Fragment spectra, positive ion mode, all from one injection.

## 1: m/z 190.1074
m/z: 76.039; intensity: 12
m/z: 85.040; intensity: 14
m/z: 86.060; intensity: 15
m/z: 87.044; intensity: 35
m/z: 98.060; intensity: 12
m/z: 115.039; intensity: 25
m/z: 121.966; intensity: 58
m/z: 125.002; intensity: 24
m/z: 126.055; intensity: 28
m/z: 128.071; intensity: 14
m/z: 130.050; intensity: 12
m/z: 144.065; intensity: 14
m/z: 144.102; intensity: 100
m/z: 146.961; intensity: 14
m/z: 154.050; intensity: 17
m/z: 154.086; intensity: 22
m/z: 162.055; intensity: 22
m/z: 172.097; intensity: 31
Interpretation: Ion formula C8H16NO4+; adduct and structure open. Likely class: Carboxylic acids and derivatives. tR 0.4 min.
Assigned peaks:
- 76.039 C2H6NO2+
- 86.060 C4H8NO+
- 87.044 C4H7O2+
- 98.060 C5H8NO+ (C3H8O3 lost)
- 115.039 C5H7O3+ (C3H9NO lost)
- 126.055 C6H8NO2+ (C2H8O2 lost)
- 128.071 C6H10NO2+ (C2H6O2 lost)
- 130.050 C5H8NO3+ (C3H8O lost)
- 144.065 C6H10NO3+ (C2H6O lost)
- 144.102 C7H14NO2+ (CH2O2 lost)
- 154.086 C8H12NO2+ (2 H2O lost)
- 172.097 C8H14NO3+ (H2O lost)

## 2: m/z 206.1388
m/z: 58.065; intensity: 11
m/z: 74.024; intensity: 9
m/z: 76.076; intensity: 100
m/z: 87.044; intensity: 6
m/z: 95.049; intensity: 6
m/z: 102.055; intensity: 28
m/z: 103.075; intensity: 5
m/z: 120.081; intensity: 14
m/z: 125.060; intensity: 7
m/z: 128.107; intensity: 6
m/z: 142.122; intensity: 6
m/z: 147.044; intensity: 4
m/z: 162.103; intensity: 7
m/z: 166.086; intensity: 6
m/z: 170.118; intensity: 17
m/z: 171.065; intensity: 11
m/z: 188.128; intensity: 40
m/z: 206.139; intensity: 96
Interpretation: Tentative: Dexpanthenol (C9H19NO4, [M+H]+), CC(C)(CO)C(O)C(=O)NCCCO, or a close isomer. Class: Fatty Acyls. tR 0.4 min.
Assigned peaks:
- 58.065 C3H8N+
- 74.024 C2H4NO2+
- 76.076 C3H10NO+
- 95.049 C6H7O+
- 102.055 C4H8NO2+
- 103.075 C5H11O2+
- 142.122 C8H16NO+ (CH2O2 + H2O lost)
- 170.118 C9H16NO2+ (2 H2O lost)
- 188.128 C9H18NO3+ (H2O lost)
- 206.139 precursor

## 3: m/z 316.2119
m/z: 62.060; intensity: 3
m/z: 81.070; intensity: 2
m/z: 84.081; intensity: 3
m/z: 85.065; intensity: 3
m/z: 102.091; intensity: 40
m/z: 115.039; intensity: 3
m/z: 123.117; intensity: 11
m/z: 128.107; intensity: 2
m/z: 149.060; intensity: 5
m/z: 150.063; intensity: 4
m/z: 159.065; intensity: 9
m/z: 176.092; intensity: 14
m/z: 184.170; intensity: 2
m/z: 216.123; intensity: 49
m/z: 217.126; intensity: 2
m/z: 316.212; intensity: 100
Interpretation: Ion C16H30NO5+, likely [M+H]+ of C16H29NO5; structure open. tR 0.5 min.
Possible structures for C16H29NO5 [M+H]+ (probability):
- COC(=O)CCC(=O)OCCN1C(C)(C)CC(O)CC1(C)C 49%
- C=C(CC(=O)OC)OOCCN1C(C)(C)CC(O)CC1(C)C 6%
- COC(=O)CCC(=O)OCCN1C(C)(C)CCC(O)C1(C)C 3%
- other 42%
Assigned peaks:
- 62.060 C2H8NO+
- 81.070 C6H9+
- 84.081 C5H10N+
- 85.065 C5H9O+
- 102.091 C5H12NO+
- 115.039 C5H7O3+
- 123.117 C9H15+
- 149.060 C9H9O2+
- 159.065 C7H11O4+
- 176.092 C7H14NO4+
- 184.170 C11H22NO+
- 216.123 C10H18NO4+
- 316.212 precursor

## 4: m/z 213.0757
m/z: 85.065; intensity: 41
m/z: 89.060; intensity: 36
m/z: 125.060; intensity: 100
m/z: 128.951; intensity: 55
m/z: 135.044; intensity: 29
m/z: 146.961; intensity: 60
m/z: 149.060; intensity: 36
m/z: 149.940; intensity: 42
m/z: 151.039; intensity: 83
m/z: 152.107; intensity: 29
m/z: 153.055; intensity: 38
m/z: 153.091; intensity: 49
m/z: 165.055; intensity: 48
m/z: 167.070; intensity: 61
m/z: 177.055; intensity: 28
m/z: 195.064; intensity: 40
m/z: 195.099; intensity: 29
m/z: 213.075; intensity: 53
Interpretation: Ion C10H13O5+, likely [M+H]+ of C10H12O5; structure open. tR 0.6 min.
Assigned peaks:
- 85.065 C5H9O+
- 89.060 C4H9O2+
- 125.060 C7H9O2+ (C3H4O3 lost)
- 135.044 C8H7O2+ (C2H6O3 lost)
- 149.060 C9H9O2+ (CH2O2 + H2O lost)
- 151.039 C8H7O3+ (C2H6O2 lost)
- 153.055 C8H9O3+ (C2H4O2 lost)
- 165.055 C9H9O3+ (CH4O2 lost)
- 167.070 C9H11O3+ (CH2O2 lost)
- 177.055 C10H9O3+ (2 H2O lost)
- 213.075 precursor

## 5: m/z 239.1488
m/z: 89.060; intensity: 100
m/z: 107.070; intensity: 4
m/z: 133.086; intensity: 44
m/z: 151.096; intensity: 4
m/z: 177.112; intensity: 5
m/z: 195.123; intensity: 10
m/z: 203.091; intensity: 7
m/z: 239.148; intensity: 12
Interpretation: Ion formula C10H23O6+; adduct and structure open. Likely class: Organooxygen compounds. May be an in-source fragment. tR 0.6 min.
Assigned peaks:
- 89.060 C4H9O2+
- 107.070 C4H11O3+
- 133.086 C6H13O3+
- 151.096 C6H15O4+ (C4H8O2 lost)
- 177.112 C8H17O4+ (C2H6O2 lost)
- 195.123 C8H19O5+ (C2H4O lost)
- 239.148 precursor

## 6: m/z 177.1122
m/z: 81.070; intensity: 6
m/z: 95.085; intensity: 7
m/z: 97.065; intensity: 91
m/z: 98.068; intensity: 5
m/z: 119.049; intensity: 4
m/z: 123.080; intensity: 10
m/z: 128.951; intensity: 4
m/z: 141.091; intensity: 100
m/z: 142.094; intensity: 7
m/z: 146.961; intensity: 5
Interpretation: Ion C8H17O4+, likely [M+H]+ of C8H16O4; structure open. tR 0.7 min.
Possible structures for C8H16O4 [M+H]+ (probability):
- CC(O)C1(O)CCC(O)OC1C (in silico) 18%
- 2,3-Dihydropyrenophorolic acid, CC(O)CCC(O)CCC(=O)O 4%
- other 78%
Assigned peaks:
- 81.070 C6H9+ (C2H8O4 lost)
- 95.085 C7H11+ (CH6O4 lost)
- 97.065 C6H9O+ (C2H8O3 lost)
- 123.080 C8H11O+ (3 H2O lost)
- 141.091 C8H13O2+ (2 H2O lost)

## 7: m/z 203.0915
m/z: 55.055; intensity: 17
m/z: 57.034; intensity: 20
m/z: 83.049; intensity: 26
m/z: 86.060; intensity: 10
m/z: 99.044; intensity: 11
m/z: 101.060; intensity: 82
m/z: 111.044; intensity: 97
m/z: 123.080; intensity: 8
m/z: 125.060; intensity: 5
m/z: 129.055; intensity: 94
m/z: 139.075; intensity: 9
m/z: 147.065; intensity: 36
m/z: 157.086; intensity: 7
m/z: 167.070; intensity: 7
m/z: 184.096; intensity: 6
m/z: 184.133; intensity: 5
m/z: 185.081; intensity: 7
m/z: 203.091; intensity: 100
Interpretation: Ion formula C9H15O5+; adduct and structure open. tR 0.7 min.
Possible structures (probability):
- 6-(2,3-dihydroxypropoxy)-6-oxohexanoic acid, O=C(O)CCCCC(=O)OCC(O)CO as [M+H-H2O]+ 9%
- 6-(oxiran-2-ylmethoxy)-6-oxohexanoic acid, O=C(O)CCCCC(=O)OCC1CO1 as [M+H]+ 3%
- O=C1CCCCC(=O)OCC(O)CO1 as [M+H]+ (in silico) 3%
- other 85%
Assigned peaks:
- 55.055 C4H7+
- 57.034 C3H5O+
- 83.049 C5H7O+
- 99.044 C5H7O2+
- 101.060 C5H9O2+
- 111.044 C6H7O2+ (C3H8O3 lost)
- 123.080 C8H11O+ (CH4O4 lost)
- 125.060 C7H9O2+ (C2H6O3 lost)
- 129.055 C6H9O3+ (C3H6O2 lost)
- 139.075 C8H11O2+ (CH2O2 + H2O lost)
- 147.065 C6H11O4+ (C3H4O lost)
- 157.086 C8H13O3+ (CH2O2 lost)
- 167.070 C9H11O3+ (2 H2O lost)
- 185.081 C9H13O4+ (H2O lost)
- 203.091 precursor

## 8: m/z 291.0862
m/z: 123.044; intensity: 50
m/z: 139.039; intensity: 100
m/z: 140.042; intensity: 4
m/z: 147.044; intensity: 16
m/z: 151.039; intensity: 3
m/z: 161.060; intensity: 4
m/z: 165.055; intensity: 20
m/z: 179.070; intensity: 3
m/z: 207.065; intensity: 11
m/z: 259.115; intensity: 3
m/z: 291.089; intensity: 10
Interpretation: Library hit: epicatechin; C15H14O6; [M+H]+; Oc1cc(O)c2c(c1)OC(c1ccc(O)c(O)c1)C(O)C2. The isomer 3`,4,4`,5,7-Pentahydroxyflavan (Oc1cc(O)c2c(c1)OC(c1ccc(O)c(O)c1)CC2O) fits about as well. Class: Flavonoids. tR 0.7 min.
Assigned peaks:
- 123.044 C7H7O2+
- 139.039 C7H7O3+
- 147.044 C9H7O2+
- 151.039 C8H7O3+
- 161.060 C10H9O2+
- 165.055 C9H9O3+
- 179.070 C10H11O3+
- 207.065 C11H11O4+ (C4H4O2 lost)
- 291.089 precursor

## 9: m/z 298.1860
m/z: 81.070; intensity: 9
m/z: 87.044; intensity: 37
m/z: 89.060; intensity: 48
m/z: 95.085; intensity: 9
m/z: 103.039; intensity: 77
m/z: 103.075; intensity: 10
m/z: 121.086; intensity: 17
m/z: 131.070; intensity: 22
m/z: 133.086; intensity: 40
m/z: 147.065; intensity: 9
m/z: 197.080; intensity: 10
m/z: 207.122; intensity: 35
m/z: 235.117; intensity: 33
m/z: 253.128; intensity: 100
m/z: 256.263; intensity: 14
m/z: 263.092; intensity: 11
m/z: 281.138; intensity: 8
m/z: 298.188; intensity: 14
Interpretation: Ion C12H28NO7+, likely [M+NH4]+ of C12H24O7; structure open. Likely class: Carboxylic acids and derivatives. tR 0.8 min.
Possible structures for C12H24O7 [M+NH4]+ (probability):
- CCOC(=O)COCCOCCOCCOCCO 48%
- other 52%
Assigned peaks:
- 81.070 C6H9+
- 87.044 C4H7O2+
- 89.060 C4H9O2+
- 95.085 C7H11+
- 103.039 C4H7O3+
- 103.075 C5H11O2+
- 121.086 C5H13O3+
- 131.070 C6H11O3+
- 133.086 C6H13O3+
- 147.065 C6H11O4+
- 207.122 C9H19O5+ (C3H9NO2 lost)
- 235.117 C10H19O6+ (C2H9NO lost)
- 253.128 C10H21O7+ (C2H7N lost)
- 298.188 precursor

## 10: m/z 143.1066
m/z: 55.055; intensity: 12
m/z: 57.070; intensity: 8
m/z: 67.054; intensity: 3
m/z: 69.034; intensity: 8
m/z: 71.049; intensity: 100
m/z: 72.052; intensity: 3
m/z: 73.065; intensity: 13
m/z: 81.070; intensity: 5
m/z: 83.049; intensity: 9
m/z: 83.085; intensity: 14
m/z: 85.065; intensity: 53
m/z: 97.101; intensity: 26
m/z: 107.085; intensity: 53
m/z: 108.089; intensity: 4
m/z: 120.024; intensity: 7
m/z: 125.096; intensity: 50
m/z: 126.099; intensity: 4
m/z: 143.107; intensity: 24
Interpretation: Ion formula C8H15O2+; adduct and structure open. tR 0.8 min.
Assigned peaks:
- 55.055 C4H7+ (C4H8O2 lost)
- 57.070 C4H9+ (C4H6O2 lost)
- 69.034 C4H5O+ (C4H10O lost)
- 71.049 C4H7O+ (C4H8O lost)
- 73.065 C4H9O+ (C4H6O lost)
- 81.070 C6H9+ (C2H6O2 lost)
- 83.049 C5H7O+ (C3H8O lost)
- 83.085 C6H11+ (C2H4O2 lost)
- 85.065 C5H9O+ (C3H6O lost)
- 97.101 C7H13+ (CH2O2 lost)
- 107.085 C8H11+ (2 H2O lost)
- 125.096 C8H13O+ (H2O lost)
- 143.107 precursor

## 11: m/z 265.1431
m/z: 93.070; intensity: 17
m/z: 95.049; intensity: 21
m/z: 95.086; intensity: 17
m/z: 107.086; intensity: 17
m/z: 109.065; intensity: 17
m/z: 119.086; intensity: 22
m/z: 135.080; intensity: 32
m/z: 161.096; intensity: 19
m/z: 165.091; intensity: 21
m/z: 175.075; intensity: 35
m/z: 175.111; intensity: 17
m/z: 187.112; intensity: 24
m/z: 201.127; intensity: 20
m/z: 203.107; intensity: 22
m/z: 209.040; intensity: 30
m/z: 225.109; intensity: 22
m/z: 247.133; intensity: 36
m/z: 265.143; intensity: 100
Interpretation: Ion formula C15H21O4+; adduct and structure open. Likely class: Prenol lipids. tR 0.8 min.
Assigned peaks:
- 93.070 C7H9+
- 95.049 C6H7O+
- 95.086 C7H11+
- 107.086 C8H11+
- 109.065 C7H9O+
- 119.086 C9H11+
- 135.080 C9H11O+
- 161.096 C11H13O+
- 165.091 C10H13O2+
- 175.075 C11H11O2+ (C4H10O2 lost)
- 175.111 C12H15O+ (C3H6O3 lost)
- 187.112 C13H15O+ (C2H6O3 lost)
- 201.127 C14H17O+ (CH2O2 + H2O lost)
- 203.107 C13H15O2+ (C2H6O2 lost)
- 247.133 C15H19O3+ (H2O lost)
- 265.143 precursor

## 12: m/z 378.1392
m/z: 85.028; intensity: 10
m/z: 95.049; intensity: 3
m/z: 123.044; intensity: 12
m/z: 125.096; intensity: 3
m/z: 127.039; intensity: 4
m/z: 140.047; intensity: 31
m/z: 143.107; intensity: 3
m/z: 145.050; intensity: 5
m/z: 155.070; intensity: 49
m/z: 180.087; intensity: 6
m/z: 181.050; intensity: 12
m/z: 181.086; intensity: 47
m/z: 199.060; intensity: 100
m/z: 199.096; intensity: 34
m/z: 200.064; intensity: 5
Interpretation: Glucosyringic acid, COc1cc(C(=O)O)cc(OC)c1OC1OC(CO)C(O)C(O)C1O or a close isomer (C15H20O10, [M+NH4]+). Likely class: Tannins. tR 0.8 min.
Possible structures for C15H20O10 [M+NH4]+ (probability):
- Glucosyringic acid, COc1cc(C(=O)O)cc(OC)c1OC1OC(CO)C(O)C(O)C1O 35%
- Benzoic acid + 1O, 2MeO, O-Hex, COc1cc(C(=O)OC2OC(CO)C(O)C(O)C2O)cc(OC)c1O 18%
- other 47%
Assigned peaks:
- 85.028 C4H5O2+
- 123.044 C7H7O2+
- 127.039 C6H7O3+
- 140.047 C7H8O3+•
- 145.050 C6H9O4+
- 155.070 C8H11O3+
- 180.087 C6H14NO5+
- 181.050 C9H9O4+
- 181.086 C10H13O3+
- 199.060 C9H11O5+
- 199.096 C10H15O4+

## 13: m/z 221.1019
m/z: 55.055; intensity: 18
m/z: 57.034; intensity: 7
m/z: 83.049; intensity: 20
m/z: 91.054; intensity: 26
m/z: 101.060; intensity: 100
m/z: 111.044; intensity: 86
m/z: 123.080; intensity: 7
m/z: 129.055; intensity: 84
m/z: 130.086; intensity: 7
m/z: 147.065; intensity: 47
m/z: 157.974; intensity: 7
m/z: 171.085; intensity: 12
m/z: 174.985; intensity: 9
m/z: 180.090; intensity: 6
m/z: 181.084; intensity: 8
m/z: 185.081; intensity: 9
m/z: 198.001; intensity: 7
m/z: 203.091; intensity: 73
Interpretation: Ion formula C9H17O6+; adduct and structure open. tR 0.8 min.
Assigned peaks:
- 55.055 C4H7+
- 57.034 C3H5O+
- 83.049 C5H7O+
- 91.054 C7H7+
- 101.060 C5H9O2+
- 111.044 C6H7O2+
- 123.080 C8H11O+ (CH6O5 lost)
- 129.055 C6H9O3+ (C3H8O3 lost)
- 147.065 C6H11O4+ (C3H6O2 lost)
- 185.081 C9H13O4+ (2 H2O lost)
- 203.091 C9H15O5+ (H2O lost)

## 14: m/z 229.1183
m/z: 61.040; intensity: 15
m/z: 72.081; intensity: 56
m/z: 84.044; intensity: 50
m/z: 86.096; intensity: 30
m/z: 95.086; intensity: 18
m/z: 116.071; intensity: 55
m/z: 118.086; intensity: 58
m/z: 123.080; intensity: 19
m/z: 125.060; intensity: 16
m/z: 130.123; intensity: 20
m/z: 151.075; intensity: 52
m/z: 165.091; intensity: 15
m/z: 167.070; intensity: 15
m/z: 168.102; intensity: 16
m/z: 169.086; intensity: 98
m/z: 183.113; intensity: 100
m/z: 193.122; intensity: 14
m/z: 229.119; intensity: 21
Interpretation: Ion formula C10H17N2O4+; adduct and structure open. Likely class: Carboxylic acids and derivatives. tR 0.8 min.
Assigned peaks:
- 72.081 C4H10N+
- 84.044 C4H6NO+
- 86.096 C5H12N+
- 95.086 C7H11+
- 116.071 C5H10NO2+
- 118.086 C5H12NO2+
- 123.080 C8H11O+
- 125.060 C7H9O2+
- 130.123 C7H16NO+ (C3HNO3 lost)
- 151.075 C9H11O2+ (CH6N2O2 lost)
- 167.070 C9H11O3+ (CH6N2O lost)
- 168.102 C9H14NO2+ (CH3NO2 lost)
- 169.086 C9H13O3+ (CH4N2O lost)
- 183.113 C9H15N2O2+ (CH2O2 lost)
- 229.119 precursor

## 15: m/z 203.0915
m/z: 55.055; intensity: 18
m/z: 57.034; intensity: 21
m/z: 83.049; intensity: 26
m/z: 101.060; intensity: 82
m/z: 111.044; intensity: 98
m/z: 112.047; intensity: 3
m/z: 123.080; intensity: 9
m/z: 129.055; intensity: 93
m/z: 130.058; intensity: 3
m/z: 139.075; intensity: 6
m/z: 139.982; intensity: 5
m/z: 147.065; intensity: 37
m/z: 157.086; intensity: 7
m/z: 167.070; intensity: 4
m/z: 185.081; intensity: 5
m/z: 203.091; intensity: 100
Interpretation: Ion formula C9H15O5+; adduct and structure open. tR 0.9 min.
Assigned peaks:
- 55.055 C4H7+
- 57.034 C3H5O+
- 83.049 C5H7O+
- 101.060 C5H9O2+
- 111.044 C6H7O2+ (C3H8O3 lost)
- 123.080 C8H11O+ (CH4O4 lost)
- 129.055 C6H9O3+ (C3H6O2 lost)
- 139.075 C8H11O2+ (CH2O2 + H2O lost)
- 147.065 C6H11O4+ (C3H4O lost)
- 157.086 C8H13O3+ (CH2O2 lost)
- 185.081 C9H13O4+ (H2O lost)
- 203.091 precursor

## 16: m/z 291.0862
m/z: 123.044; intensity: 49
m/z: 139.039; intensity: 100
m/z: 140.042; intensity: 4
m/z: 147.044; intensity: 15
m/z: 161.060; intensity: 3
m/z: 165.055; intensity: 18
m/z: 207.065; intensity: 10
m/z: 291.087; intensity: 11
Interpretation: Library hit: epicatechin; C15H14O6; [M+H]+; Oc1cc(O)c2c(c1)OC(c1ccc(O)c(O)c1)C(O)C2. Could also be 3`,4,4`,5,7-Pentahydroxyflavan (Oc1cc(O)c2c(c1)OC(c1ccc(O)c(O)c1)CC2O). Compound class: Phenylpropanoids and polyketides > Flavonoids. tR 0.9 min.
Assigned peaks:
- 123.044 C7H7O2+
- 139.039 C7H7O3+
- 147.044 C9H7O2+
- 161.060 C10H9O2+
- 165.055 C9H9O3+
- 207.065 C11H11O4+ (C4H4O2 lost)
- 291.087 precursor

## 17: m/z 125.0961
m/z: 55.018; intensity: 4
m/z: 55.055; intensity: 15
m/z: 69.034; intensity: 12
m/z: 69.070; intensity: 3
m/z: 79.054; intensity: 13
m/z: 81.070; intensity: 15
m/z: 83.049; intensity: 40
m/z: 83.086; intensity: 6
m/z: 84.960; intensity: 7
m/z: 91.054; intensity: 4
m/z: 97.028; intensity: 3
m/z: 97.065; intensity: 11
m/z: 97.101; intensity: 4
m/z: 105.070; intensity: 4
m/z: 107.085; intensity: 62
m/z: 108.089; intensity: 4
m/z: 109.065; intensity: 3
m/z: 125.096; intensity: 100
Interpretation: Ion formula C8H13O+; adduct and structure open. May be an in-source fragment. tR 0.9 min.
Assigned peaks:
- 55.018 C3H3O+ (C5H10 lost)
- 55.055 C4H7+ (C4H6O lost)
- 69.034 C4H5O+ (C4H8 lost)
- 69.070 C5H9+ (C3H4O lost)
- 79.054 C6H7+ (C2H6O lost)
- 81.070 C6H9+ (C2H4O lost)
- 83.049 C5H7O+ (C3H6 lost)
- 83.086 C6H11+ (C2H2O lost)
- 91.054 C7H7+ (CH6O lost)
- 97.065 C6H9O+ (C2H4 lost)
- 97.101 C7H13+ (CO lost)
- 107.085 C8H11+ (H2O lost)
- 109.065 C7H9O+ (CH4 lost)
- 125.096 precursor

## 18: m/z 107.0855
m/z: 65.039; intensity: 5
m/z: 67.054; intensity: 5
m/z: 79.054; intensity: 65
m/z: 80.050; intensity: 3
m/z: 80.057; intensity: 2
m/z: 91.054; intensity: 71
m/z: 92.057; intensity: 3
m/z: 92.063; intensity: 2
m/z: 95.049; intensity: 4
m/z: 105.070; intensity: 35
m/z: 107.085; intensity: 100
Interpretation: Ion formula C8H11+; adduct and structure open. May be an in-source fragment. tR 0.9 min.
Assigned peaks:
- 65.039 C5H5+ (C3H6 lost)
- 67.054 C5H7+ (C3H4 lost)
- 79.054 C6H7+ (C2H4 lost)
- 91.054 C7H7+ (CH4 lost)
- 107.085 precursor

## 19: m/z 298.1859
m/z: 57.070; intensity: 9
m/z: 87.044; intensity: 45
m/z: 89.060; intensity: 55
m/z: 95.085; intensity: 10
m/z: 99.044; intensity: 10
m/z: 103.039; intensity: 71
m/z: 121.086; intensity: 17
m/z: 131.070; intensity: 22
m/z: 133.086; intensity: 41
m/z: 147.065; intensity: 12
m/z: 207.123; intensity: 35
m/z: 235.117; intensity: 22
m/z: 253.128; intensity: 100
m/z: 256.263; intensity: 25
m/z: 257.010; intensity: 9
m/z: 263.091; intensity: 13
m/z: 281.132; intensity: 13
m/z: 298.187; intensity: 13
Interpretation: Ion C12H28NO7+, likely [M+NH4]+ of C12H24O7; structure open. tR 1.0 min.
Assigned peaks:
- 57.070 C4H9+
- 87.044 C4H7O2+
- 89.060 C4H9O2+
- 95.085 C7H11+
- 99.044 C5H7O2+
- 103.039 C4H7O3+
- 121.086 C5H13O3+
- 131.070 C6H11O3+
- 133.086 C6H13O3+
- 147.065 C6H11O4+
- 207.123 C9H19O5+ (C3H9NO2 lost)
- 235.117 C10H19O6+ (C2H9NO lost)
- 253.128 C10H21O7+ (C2H7N lost)
- 298.187 precursor

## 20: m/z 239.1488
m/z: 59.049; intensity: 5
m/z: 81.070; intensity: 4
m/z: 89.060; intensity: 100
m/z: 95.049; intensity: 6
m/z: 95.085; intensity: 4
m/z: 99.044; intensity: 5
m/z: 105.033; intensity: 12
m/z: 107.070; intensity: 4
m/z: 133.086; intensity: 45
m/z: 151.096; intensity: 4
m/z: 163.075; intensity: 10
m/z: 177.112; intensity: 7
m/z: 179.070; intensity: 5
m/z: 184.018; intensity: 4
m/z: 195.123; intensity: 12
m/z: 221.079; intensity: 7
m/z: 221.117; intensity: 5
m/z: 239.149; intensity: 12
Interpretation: Ion formula C10H23O6+; adduct and structure open. Likely class: Organooxygen compounds. May be an in-source fragment. tR 1.0 min.
Assigned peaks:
- 59.049 C3H7O+
- 81.070 C6H9+
- 89.060 C4H9O2+
- 95.049 C6H7O+
- 95.085 C7H11+
- 99.044 C5H7O2+
- 105.033 C7H5O+
- 107.070 C4H11O3+
- 133.086 C6H13O3+
- 151.096 C6H15O4+ (C4H8O2 lost)
- 177.112 C8H17O4+ (C2H6O2 lost)
- 195.123 C8H19O5+ (C2H4O lost)
- 239.149 precursor

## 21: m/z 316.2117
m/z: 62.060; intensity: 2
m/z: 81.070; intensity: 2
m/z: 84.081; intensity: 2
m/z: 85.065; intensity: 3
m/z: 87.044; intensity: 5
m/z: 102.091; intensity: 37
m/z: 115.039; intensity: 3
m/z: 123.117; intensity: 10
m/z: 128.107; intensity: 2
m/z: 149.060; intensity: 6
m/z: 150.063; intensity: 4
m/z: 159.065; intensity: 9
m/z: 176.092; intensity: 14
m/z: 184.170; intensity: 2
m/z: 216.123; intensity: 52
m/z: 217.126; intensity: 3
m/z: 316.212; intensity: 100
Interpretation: Ion C16H30NO5+, likely [M+H]+ of C16H29NO5; structure open. tR 1.0 min.
Possible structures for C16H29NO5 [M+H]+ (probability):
- COC(=O)CCC(=O)OCCN1C(C)(C)CC(O)CC1(C)C 49%
- C=C(CC(=O)OC)OOCCN1C(C)(C)CC(O)CC1(C)C 6%
- COC(=O)CCC(=O)OCCN1C(C)(C)CCC(O)C1(C)C 3%
- other 42%
Assigned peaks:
- 62.060 C2H8NO+
- 81.070 C6H9+
- 84.081 C5H10N+
- 85.065 C5H9O+
- 87.044 C4H7O2+
- 102.091 C5H12NO+
- 115.039 C5H7O3+
- 123.117 C9H15+
- 149.060 C9H9O2+
- 159.065 C7H11O4+
- 176.092 C7H14NO4+
- 216.123 C10H18NO4+
- 316.212 precursor

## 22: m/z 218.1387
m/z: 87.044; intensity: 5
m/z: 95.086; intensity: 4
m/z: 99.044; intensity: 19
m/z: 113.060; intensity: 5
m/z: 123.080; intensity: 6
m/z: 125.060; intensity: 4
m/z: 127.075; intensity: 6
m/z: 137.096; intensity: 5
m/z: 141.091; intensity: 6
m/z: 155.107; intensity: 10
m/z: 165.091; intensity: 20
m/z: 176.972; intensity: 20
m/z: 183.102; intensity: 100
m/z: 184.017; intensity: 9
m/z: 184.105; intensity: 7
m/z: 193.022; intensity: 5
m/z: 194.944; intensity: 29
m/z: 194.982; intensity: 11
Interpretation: Ion C10H20NO4+, likely [M+NH4]+ of C10H16O4; structure open. tR 1.0 min.
Assigned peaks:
- 87.044 C4H7O2+
- 95.086 C7H11+
- 99.044 C5H7O2+
- 113.060 C6H9O2+
- 123.080 C8H11O+ (C2H9NO3 lost)
- 125.060 C7H9O2+ (C3H11NO2 lost)
- 127.075 C7H11O2+ (C3H9NO2 lost)
- 137.096 C9H13O+ (CH7NO3 lost)
- 141.091 C8H13O2+ (C2H7NO2 lost)
- 155.107 C9H15O2+ (CH5NO2 lost)
- 165.091 C10H13O2+ (2 H2O + NH3 lost)
- 183.102 C10H15O3+ (H2O + NH3 lost)

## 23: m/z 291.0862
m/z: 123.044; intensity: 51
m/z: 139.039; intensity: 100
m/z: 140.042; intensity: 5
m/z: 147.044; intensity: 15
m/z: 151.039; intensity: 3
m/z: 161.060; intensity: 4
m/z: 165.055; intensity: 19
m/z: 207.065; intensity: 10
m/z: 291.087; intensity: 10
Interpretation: [M+H]+, C15H14O6, Oc1cc(O)c2c(c1)OC(c1ccc(O)c(O)c1)C(O)C2, epicatechin [level 2] The isomer 3`,4,4`,5,7-Pentahydroxyflavan (Oc1cc(O)c2c(c1)OC(c1ccc(O)c(O)c1)CC2O) fits about as well. Class: Phenylpropanoids and polyketides > Flavonoids. tR 1.0 min.
Assigned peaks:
- 123.044 C7H7O2+
- 139.039 C7H7O3+
- 147.044 C9H7O2+
- 151.039 C8H7O3+
- 161.060 C10H9O2+
- 165.055 C9H9O3+
- 207.065 C11H11O4+ (C4H4O2 lost)
- 291.087 precursor

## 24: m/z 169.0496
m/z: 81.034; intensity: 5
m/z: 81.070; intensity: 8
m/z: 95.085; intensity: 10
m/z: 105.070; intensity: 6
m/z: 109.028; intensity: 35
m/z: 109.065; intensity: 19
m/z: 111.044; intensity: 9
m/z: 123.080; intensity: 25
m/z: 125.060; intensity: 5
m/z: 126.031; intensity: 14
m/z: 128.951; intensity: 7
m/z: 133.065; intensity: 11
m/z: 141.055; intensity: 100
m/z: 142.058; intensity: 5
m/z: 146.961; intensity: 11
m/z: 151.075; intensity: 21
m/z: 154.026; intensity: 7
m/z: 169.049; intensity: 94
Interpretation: Ion C8H9O4+, likely [M+H]+ of C8H8O4; structure open. tR 1.2 min.
Possible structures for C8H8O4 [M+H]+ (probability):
- 2,6-Dimethoxyquinone, COC1=CC(=O)C=C(OC)C1=O 18%
- 2,5-Dimethoxy-1,4-benzoquinone, COC1=CC(=O)C(OC)=CC1=O 14%
- 4,5-dimethoxycyclohexa-3,5-diene-1,2-dione, COC1=CC(=O)C(=O)C=C1OC 5%
- 3,5-dimethoxycyclohexa-3,5-diene-1,2-dione, COC1=CC(=O)C(=O)C(OC)=C1 4%
- other 59%
Assigned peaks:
- 81.034 C5H5O+ (C3H4O3 lost)
- 81.070 C6H9+ (C2O4 lost)
- 109.028 C6H5O2+ (C2H4O2 lost)
- 111.044 C6H7O2+ (C2H2O2 lost)
- 125.060 C7H9O2+ (CO2 lost)
- 126.031 C6H6O3+•
- 141.055 C7H9O3+ (CO lost)
- 169.049 precursor

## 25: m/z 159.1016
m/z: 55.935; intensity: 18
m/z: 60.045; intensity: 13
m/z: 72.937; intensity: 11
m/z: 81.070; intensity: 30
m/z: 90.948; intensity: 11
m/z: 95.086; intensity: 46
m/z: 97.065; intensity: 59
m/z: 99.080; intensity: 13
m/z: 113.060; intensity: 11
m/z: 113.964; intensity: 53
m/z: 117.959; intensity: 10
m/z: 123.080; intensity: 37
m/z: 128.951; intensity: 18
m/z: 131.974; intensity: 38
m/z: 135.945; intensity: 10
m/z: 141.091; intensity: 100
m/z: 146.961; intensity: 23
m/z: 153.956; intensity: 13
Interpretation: Ion C8H15O3+, likely [M+H]+ of C8H14O3; structure open. tR 1.2 min.
Assigned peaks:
- 81.070 C6H9+ (C2H6O3 lost)
- 95.086 C7H11+ (CH2O2 + H2O lost)
- 97.065 C6H9O+ (C2H6O2 lost)
- 99.080 C6H11O+ (C2H4O2 lost)
- 113.060 C6H9O2+ (C2H6O lost)
- 123.080 C8H11O+ (2 H2O lost)
- 141.091 C8H13O2+ (H2O lost)

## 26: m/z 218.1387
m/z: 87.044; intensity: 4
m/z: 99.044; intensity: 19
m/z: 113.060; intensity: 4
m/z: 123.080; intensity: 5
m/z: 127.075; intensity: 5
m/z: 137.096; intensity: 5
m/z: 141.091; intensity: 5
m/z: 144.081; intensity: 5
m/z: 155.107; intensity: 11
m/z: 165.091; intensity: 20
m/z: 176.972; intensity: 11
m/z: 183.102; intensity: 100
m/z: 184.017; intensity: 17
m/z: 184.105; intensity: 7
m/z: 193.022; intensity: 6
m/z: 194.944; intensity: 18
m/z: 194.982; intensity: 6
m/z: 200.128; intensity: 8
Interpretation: Ion C10H20NO4+, likely [M+NH4]+ of C10H16O4; structure open. tR 1.2 min.
Assigned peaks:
- 87.044 C4H7O2+
- 99.044 C5H7O2+
- 123.080 C8H11O+ (C2H9NO3 lost)
- 127.075 C7H11O2+ (C3H9NO2 lost)
- 137.096 C9H13O+ (CH7NO3 lost)
- 141.091 C8H13O2+ (C2H7NO2 lost)
- 155.107 C9H15O2+ (CH5NO2 lost)
- 165.091 C10H13O2+ (2 H2O + NH3 lost)
- 183.102 C10H15O3+ (H2O + NH3 lost)
- 200.128 C10H18NO3+ (H2O lost)

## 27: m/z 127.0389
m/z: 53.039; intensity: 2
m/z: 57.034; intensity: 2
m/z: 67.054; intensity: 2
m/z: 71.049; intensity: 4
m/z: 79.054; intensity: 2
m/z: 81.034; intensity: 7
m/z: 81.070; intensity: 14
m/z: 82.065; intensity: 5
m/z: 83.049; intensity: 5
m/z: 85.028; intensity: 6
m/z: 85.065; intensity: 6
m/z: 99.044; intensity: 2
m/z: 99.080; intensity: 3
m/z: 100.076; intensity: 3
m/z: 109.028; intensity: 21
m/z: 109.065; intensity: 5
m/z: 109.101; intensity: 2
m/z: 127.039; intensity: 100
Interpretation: Ion formula C6H7O3+; adduct and structure open. tR 1.3 min.
Assigned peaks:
- 53.039 C4H5+ (C2H2O3 lost)
- 57.034 C3H5O+ (C3H2O2 lost)
- 71.049 C4H7O+ (C2O2 lost)
- 81.034 C5H5O+ (CH2O2 lost)
- 83.049 C5H7O+ (CO2 lost)
- 85.028 C4H5O2+ (C2H2O lost)
- 99.044 C5H7O2+ (CO lost)
- 109.028 C6H5O2+ (H2O lost)
- 127.039 precursor

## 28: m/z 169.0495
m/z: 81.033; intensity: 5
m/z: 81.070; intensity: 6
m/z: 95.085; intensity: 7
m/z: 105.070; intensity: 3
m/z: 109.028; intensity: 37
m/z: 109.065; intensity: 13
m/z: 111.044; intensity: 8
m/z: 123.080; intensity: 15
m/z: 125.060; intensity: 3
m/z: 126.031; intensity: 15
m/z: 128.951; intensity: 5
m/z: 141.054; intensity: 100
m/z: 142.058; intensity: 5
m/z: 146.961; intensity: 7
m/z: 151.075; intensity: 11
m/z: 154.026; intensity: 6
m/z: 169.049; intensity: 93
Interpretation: Ion formula C8H9O4+; adduct and structure open. tR 1.4 min.
Assigned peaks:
- 81.033 C5H5O+ (C3H4O3 lost)
- 81.070 C6H9+ (C2O4 lost)
- 109.028 C6H5O2+ (C2H4O2 lost)
- 111.044 C6H7O2+ (C2H2O2 lost)
- 126.031 C6H6O3+•
- 141.054 C7H9O3+ (CO lost)
- 169.049 precursor

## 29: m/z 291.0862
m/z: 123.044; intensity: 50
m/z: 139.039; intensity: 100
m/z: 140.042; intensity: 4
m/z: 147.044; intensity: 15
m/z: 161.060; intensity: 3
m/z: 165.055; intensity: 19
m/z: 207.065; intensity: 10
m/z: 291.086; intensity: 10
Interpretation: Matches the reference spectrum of epicatechin. Formula C15H14O6, ion [M+H]+, structure Oc1cc(O)c2c(c1)OC(c1ccc(O)c(O)c1)C(O)C2. Ambiguous: 3`,4,4`,5,7-Pentahydroxyflavan (Oc1cc(O)c2c(c1)OC(c1ccc(O)c(O)c1)CC2O) fits too. Belongs to Phenylpropanoids and polyketides / Flavonoids. tR 1.4 min.
Assigned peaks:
- 123.044 C7H7O2+
- 139.039 C7H7O3+
- 147.044 C9H7O2+
- 161.060 C10H9O2+
- 165.055 C9H9O3+
- 207.065 C11H11O4+ (C4H4O2 lost)
- 291.086 precursor

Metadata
Source given for the study: built environment
Acquired on: Q Exactive
Preparation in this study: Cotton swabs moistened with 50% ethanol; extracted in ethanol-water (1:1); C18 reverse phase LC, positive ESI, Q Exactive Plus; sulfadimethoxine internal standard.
Extract: 50% ethanol
Material: plastic surface swab
Method: C18 positive ESI Q Exactive Plus
Setting: research building
Surface location: elevator_callButton
Study: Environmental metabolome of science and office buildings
